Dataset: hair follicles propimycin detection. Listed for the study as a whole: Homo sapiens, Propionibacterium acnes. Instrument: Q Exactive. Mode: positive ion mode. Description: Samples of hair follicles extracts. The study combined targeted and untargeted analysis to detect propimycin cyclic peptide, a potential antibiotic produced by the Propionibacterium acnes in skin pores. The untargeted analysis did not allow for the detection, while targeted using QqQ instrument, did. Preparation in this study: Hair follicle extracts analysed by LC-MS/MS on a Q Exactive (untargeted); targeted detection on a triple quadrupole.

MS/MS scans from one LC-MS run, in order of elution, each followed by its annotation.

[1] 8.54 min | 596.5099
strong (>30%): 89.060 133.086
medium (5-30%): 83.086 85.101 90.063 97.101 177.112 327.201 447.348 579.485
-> Ion C32H70NO8+, likely [M+NH4]+ of C32H66O8; structure open. Class: Organooxygen compounds.
Chance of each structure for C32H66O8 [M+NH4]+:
CCCCCCCCCCCCCCCCCCOCCOCCOCCOCCOCCOCCOCCO (51%)
none of these (49%)
Peak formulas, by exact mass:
83.086: C6H11+
85.101: C6H13+
97.101: C7H13+
327.201: C14H31O8+
579.485: C32H67O8+ (loss of NH3)

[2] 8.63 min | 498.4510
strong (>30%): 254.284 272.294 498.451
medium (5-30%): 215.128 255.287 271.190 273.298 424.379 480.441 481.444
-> Composition C30H60NO4+; not identified further. Class: Fatty Acyls.
Peak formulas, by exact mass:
215.128: C11H19O4+
254.284: C17H36N+
271.190: C15H27O4+
272.294: C17H38NO+
424.379: C26H50NO3+ (loss of C4H10O)
480.441: C30H58NO3+ (loss of H2O)
498.451: C30H60NO4+ precursor

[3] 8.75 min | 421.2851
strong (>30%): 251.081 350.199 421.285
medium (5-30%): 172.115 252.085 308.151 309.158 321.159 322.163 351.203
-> Ion C27H37N2O2+, likely [M+H]+ of C27H36N2O2; structure open. Class: Anthracenes.
Chance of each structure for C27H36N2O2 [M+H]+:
1-(2-ethylhexylamino)-4-(pentylamino)anthracene-9,10-dione, CCCCCNc1ccc(NCC(CC)CCCC)c2c1C(=O)c1ccccc1C2=O (10%)
CCCCCCCCNc1ccc(NCCCCC)c2c1C(=O)c1ccccc1C2=O (in silico) (9%)
CCCCC(CC)CNc1ccc(NCCC(C)C)c2c1C(=O)c1ccccc1C2=O (9%)
none of these (72%)
Peak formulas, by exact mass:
251.081: C15H11N2O2+
308.151: C19H20N2O2+•
309.158: C19H21N2O2+
321.159: C20H21N2O2+
350.199: C22H26N2O2+•
421.285: C27H37N2O2+ precursor

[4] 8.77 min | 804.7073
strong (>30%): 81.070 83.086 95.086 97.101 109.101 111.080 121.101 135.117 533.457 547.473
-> Level 3: TG 47:3 | C50H90O6 | [M+NH4]+.
Peak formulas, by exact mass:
81.070: C6H9+
83.086: C6H11+
95.086: C7H11+
97.101: C7H13+
109.101: C8H13+
111.080: C7H11O+
533.457: C34H61O4+
547.473: C35H63O4+

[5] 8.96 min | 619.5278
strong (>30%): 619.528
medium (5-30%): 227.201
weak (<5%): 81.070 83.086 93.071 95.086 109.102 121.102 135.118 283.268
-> Ion formula probably C37H72NaO5+.
Peak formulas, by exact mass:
81.070: C6H9+
83.086: C6H11+
93.071: C7H9+
95.086: C7H11+
227.201: C14H27O2+
619.528: C37H72NaO5+ precursor

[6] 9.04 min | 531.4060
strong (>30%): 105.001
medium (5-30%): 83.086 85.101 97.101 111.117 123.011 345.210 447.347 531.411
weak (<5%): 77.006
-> Ion C30H59O5S+, likely [M+H]+ of C30H58O5S; structure open. Class: Carboxylic acids and derivatives.
Chance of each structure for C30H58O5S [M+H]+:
Didodecyl 3,3'-sulphinylbispropionate, CCCCCCCCCCCCOC(=O)CC[S+]([O-])CCC(=O)OCCCCCCCCCCCC (44%)
CCCCCCCCCCCCOC(=O)CCSCCC(=O)OCCCCCCC(O)CCCCC (4%)
CCCCCCCCCCCCOC(=O)CCSCC(O)C(=O)OCCCCCCCCCCCC (3%)
CCCCCCCCCCCCOC(=O)CCSCCC(=O)OCCCCCCCCCCCCO (in silico) (3%)
none of these (46%)
Peak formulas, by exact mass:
77.006: C2H5OS+
83.086: C6H11+
85.101: C6H13+
97.101: C7H13+
105.001: C3H5O2S+
111.117: C8H15+
123.011: C3H7O3S+
345.210: C18H33O4S+
531.411: C30H59O5S+ precursor

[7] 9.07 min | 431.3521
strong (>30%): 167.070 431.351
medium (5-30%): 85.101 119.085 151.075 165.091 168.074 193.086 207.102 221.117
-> Composition C28H47O3+; not identified further.
Peak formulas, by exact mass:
85.101: C6H13+
119.085: C9H11+
151.075: C9H11O2+
165.091: C10H13O2+
167.070: C9H11O3+
193.086: C11H13O3+
207.102: C12H15O3+
221.117: C13H17O3+
431.351: C28H47O3+ precursor

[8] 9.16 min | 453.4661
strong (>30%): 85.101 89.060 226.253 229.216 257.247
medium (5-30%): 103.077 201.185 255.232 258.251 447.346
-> Ion C30H61O2+, likely [M+H]+ of C30H60O2; structure open. Class: Fatty Acyls.
Peak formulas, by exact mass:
85.101: C6H13+
201.185: C12H25O2+
229.216: C14H29O2+
255.232: C16H31O2+
257.247: C16H33O2+
